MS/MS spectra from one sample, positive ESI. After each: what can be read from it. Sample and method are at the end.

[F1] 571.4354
strong (>30%): 109.0649 [C7H9O+] 137.0598 [C8H9O2+]
medium (5-30%): 55.0546 [C4H7+] 67.0544 [C5H7+] 69.0700 [C5H9+] 79.0543 [C6H7+] 81.0336 [C5H5O+] 81.0699 [C6H9+] 83.0855 [C6H11+] 91.0542 [C7H7+] 93.0699 [C7H9+] 95.0492 [C6H7O+] 95.0856 [C7H11+] 105.0700 [C8H9+] 107.0856 [C8H11+] 109.1012 [C8H13+] 117.0699 [C9H9+] 119.0856 [C9H11+] 121.1012 131.0856 [C10H11+] 133.1013 135.1169 [C10H15+] 145.1012 [C11H13+] 159.1169 [C12H15+] 163.1118 [C11H15O+] 165.1275 [C11H17O+] 273.1851 [C18H25O2+] 275.2007 [C18H27O2+] 291.1956 [C18H27O3+] 293.2113 [C18H29O3+] 553.4262 [C36H57O4+ (H2O lost)] 571.4368 [C36H59O5+ (precursor)]
weak (<5%): 97.1012 [C7H13+] 138.0631 147.1168 [C11H15+] 165.0910 [C10H13O2+]
Call: Ion formula C36H59O5+; adduct and structure open. Confidence 0.92. RT 520 s.

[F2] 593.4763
strong (>30%): 67.0544 [C5H7+] 69.0700 [C5H9+] 81.0699 [C6H9+] 93.0699 [C7H9+] 95.0856 [C7H11+] 109.1013 [C8H13+] 121.1012 123.1169 [C9H15+] 279.2320 [C18H31O2+] 304.2637 306.2794 557.4561 [C36H61O4+ (2 H2O lost)]
medium (5-30%): 55.0546 [C4H7+] 57.0702 [C4H9+] 60.0447 71.0857 [C5H11+] 79.0543 [C6H7+] 83.0856 [C6H11+] 85.1012 [C6H13+] 97.1012 [C7H13+] 107.0856 [C8H11+] 119.0856 [C9H11+] 125.0961 [C8H13O+] 133.1013 135.1168 [C10H15+] 137.1326 [C10H17+] 139.1119 [C9H15O+] 147.1170 [C11H15+] 149.1325 [C11H17+] 161.1325 [C12H17+] 173.1332 [C13H17+] 277.2168 [C18H29O2+] 313.2745 [C19H37O3+] 314.2771 331.1884 575.4688 [C36H63O5+ (H2O lost)]
Call: Ion formula C36H65O6+; adduct and structure open. Confidence 0.99. RT 524 s.

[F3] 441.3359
strong (>30%): 69.0700 [C5H9+] 81.0700 [C6H9+] 85.0648 [C5H9O+] 95.0856 [C7H11+] 203.1068 [C13H15O2+] 423.3264 [C29H43O2+ (H2O lost)]
medium (5-30%): 55.0546 [C4H7+] 57.0702 [C4H9+] 60.0447 83.0856 [C6H11+] 93.0699 [C7H9+] 97.1012 [C7H13+] 107.0856 [C8H11+] 109.1013 [C8H13+] 119.0856 [C9H11+] 121.1012 123.1169 [C9H15+] 125.0962 [C8H13O+] 133.1013 135.1169 [C10H15+] 147.1169 [C11H15+] 149.1326 [C11H17+] 155.1431 [C10H19O+] 161.0962 [C11H13O+] 171.0805 [C12H11O+] 173.0962 [C12H13O+] 201.1640 [C15H21+] 204.1103 267.1742 [C19H23O+ (C10H22O2 lost)] 300.2896 383.2945 [C26H39O2+ (C3H6O lost)] 391.2996 [C28H39O+ (CH6O2 lost)] 395.2938 [C27H39O2+ (C2H6O lost)] 409.3102 [C28H41O2+ (CH4O lost)] 424.3294 441.3414 [C29H45O3+ (precursor)]
Call: Ion formula C29H45O3+; adduct and structure open. Confidence 1.00. RT 521 s.

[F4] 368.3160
strong (>30%): 102.0914 [C5H12NO+] 311.2945 [C20H39O2+ (C2H3NO lost)] 368.3155 [C22H42NO3+ (precursor)]
medium (5-30%): 55.0546 [C4H7+] 57.0702 [C4H9+] 60.0447 [C2H6NO+] 67.0544 [C5H7+] 69.0700 [C5H9+] 71.0856 [C5H11+] 74.0601 [C3H8NO+] 81.0700 [C6H9+] 83.0856 [C6H11+] 84.0809 [C5H10N+] 93.0699 [C7H9+] 95.0856 [C7H11+] 97.1013 [C7H13+] 107.0856 [C8H11+] 109.1013 [C8H13+] 111.1168 [C8H15+] 119.0857 [C9H11+] 121.1013 123.1169 [C9H15+] 133.1012 135.1170 [C10H15+] 142.1592 [C9H20N+] 145.1013 [C11H13+] 147.1169 [C11H15+] 149.1326 [C11H17+] 159.1170 [C12H15+] 161.1325 [C12H17+] 245.2267 263.2368 [C18H31O+ (C4H11NO2 lost)] 280.2636 [C18H34NO+ (C4H8O2 lost)] 312.2985 326.3053 [C20H40NO2+ (C2H2O lost)] 327.1569
Call: Ion formula C22H42NO3+; adduct and structure open. Confidence 0.98. RT 524 s.

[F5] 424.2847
strong (>30%): 406.2741 [C27H36NO2+ (H2O lost)] 424.2844 [C27H38NO3+ (precursor)]
medium (5-30%): 69.0700 [C5H9+] 83.0856 [C6H11+] 148.0393 [C8H6NO2+] 158.0601 [C10H8NO+] 172.0756 [C11H10NO+] 203.1068 [C13H15O2+] 264.1383 [C18H18NO+ (C9H20O2 lost)] 282.1490 [C18H20NO2+ (C9H18O lost)] 407.2777
weak (<5%): 55.0546 [C4H7+] 57.0702 [C4H9+] 81.0700 [C6H9+] 93.0700 [C7H9+] 95.0855 [C7H11+] 107.0857 [C8H11+] 109.1013 [C8H13+] 119.0855 [C9H11+] 121.1012 133.1013 135.1170 [C10H15+] 146.0601 [C9H8NO+] 147.1171 [C11H15+] 173.0962 [C12H13O+] 184.0759 [C12H10NO+] 186.0914 [C12H12NO+] 198.0916 [C13H12NO+] 204.1104 224.1069 [C15H14NO+] 226.1227 [C15H16NO+ (C12H22O2 lost)] 238.1226 [C16H16NO+ (C11H22O2 lost)] 350.2480 [C24H32NO+ (C3H6O2 lost)] 378.2791 [C26H36NO+ (CH2O2 lost)] 388.2635 [C27H34NO+ (2 H2O lost)] 395.2940
Call: Ion C27H38NO3+, likely [M+H]+ of C27H37NO3; structure open. Confidence 0.80. RT 522 s.

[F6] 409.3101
strong (>30%): 69.0700 [C5H9+] 83.0856 [C6H11+] 409.3092 [C28H41O2+ (precursor)]
medium (5-30%): 55.0546 [C4H7+] 57.0702 [C4H9+] 81.0699 [C6H9+] 95.0856 [C7H11+] 107.0856 [C8H11+] 109.1012 [C8H13+] 121.1012 123.1169 [C9H15+] 125.1326 [C9H17+] 133.1013 135.1169 [C10H15+] 147.1169 [C11H15+] 154.0500 155.0855 [C12H11+] 157.1012 [C12H13+] 171.1168 [C13H15+] 173.0963 [C12H13O+] 183.1169 [C14H15+] 189.0911 [C12H13O2+] 191.1068 [C12H15O2+] 249.1639 [C19H21+ (C9H20O2 lost)] 265.1588 [C19H21O+ (C9H20O lost)] 267.1745 [C19H23O+ (C9H18O lost)] 285.1852 [C19H25O2+ (C9H16 lost)] 391.2986 [C28H39O+ (H2O lost)]
weak (<5%): 67.0544 [C5H7+] 93.0699 [C7H9+] 105.0700 [C8H9+] 119.0856 [C9H11+] 145.1012 [C11H13+] 159.1169 [C12H15+] 197.1326 [C15H17+] 211.1145
Call: Ion formula C28H41O2+; adduct and structure open. May be an in-source fragment. Confidence 0.97. RT 520 s.

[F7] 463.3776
strong (>30%): 139.0755 [C8H11O2+] 177.0911 [C11H13O2+] 445.3682 [C29H49O3+ (H2O lost)]
medium (5-30%): 55.0546 [C4H7+] 57.0702 [C4H9+] 67.0544 [C5H7+] 69.0700 [C5H9+] 71.0856 [C5H11+] 81.0700 [C6H9+] 83.0856 [C6H11+] 85.1013 [C6H13+] 93.0700 [C7H9+] 95.0856 [C7H11+] 97.1013 [C7H13+] 107.0856 [C8H11+] 109.1012 [C8H13+] 111.1169 [C8H15+] 121.1012 123.1170 [C9H15+] 135.1169 [C10H15+] 137.0599 [C8H9O2+] 149.0964 [C10H13O+] 151.0755 [C9H11O2+] 165.0547 [C9H9O3+] 165.0909 [C10H13O2+] 167.0704 [C9H11O3+] 178.0948 179.0704 [C10H11O3+] 193.0862 [C11H13O3+] 306.2791 399.3621 [C28H47O+ (CH2O2 + H2O lost)] 403.3579 [C27H47O2+ (C2H4O2 lost)] 417.3728 [C28H49O2+ (CH2O2 lost)] 427.3574 [C29H47O2+ (2 H2O lost)] 446.3715 463.3792 [C29H51O4+ (precursor)]
Call: Ion formula C29H51O4+; adduct and structure open. Confidence 0.99. RT 521 s.

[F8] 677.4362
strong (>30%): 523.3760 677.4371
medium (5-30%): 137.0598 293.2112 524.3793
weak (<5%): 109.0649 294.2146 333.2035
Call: Not annotated. RT 521 s.

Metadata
Sample origin: Alternaria
Mass spectrometer: Q Exactive
Sample: extract: ethyl acetate; method: C18 reverse phase, positive ESI, Q Exactive; time: 3 weeks; material: fungal culture extract
Study: Chemical and Genetic Fungal Diversity
Keywords: LCMS, ALTERNARIA
Accession: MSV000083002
